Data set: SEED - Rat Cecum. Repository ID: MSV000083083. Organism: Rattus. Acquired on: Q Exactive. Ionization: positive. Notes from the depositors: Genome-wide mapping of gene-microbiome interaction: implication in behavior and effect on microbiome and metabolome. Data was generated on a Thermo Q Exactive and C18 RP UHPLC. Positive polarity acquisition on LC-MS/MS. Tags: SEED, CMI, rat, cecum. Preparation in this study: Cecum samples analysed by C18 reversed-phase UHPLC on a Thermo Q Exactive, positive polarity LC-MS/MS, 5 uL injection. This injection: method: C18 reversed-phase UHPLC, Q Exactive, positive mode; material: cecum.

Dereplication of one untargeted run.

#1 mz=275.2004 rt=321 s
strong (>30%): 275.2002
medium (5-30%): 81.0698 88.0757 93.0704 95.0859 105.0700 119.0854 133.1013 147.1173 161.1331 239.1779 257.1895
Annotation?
The ion is C18H27O2+. Confidence 1.00.

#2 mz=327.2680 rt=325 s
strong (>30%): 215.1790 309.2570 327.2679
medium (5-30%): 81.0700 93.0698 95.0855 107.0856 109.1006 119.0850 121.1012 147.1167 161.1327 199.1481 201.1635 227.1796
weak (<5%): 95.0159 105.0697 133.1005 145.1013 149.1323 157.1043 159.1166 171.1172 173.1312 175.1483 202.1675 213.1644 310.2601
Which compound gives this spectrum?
The ion is C23H35O+. Class: Steroids and steroid derivatives. Confidence 1.00.
Structure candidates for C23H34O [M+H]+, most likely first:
- C=C1C=CCC23CCC4C(CCC5CC(O)CCC54C)C2CCC13 0.07
- C#CC(C)C1CCC2C3CC=C4CC(O)CCC4(C)C3CCC12C 0.06
- CC1CC(O)CC2CCC3=C4CCC5CCCCC5C4=CCC3C12 0.03
- other 0.84

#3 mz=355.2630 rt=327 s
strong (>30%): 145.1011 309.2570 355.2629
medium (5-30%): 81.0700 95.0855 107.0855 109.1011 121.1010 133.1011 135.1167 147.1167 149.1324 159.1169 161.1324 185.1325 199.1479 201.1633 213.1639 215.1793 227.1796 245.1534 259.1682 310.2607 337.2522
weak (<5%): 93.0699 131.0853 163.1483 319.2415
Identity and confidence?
The ion is C24H35O2+. Class: Steroids and steroid derivatives. Confidence 1.00.
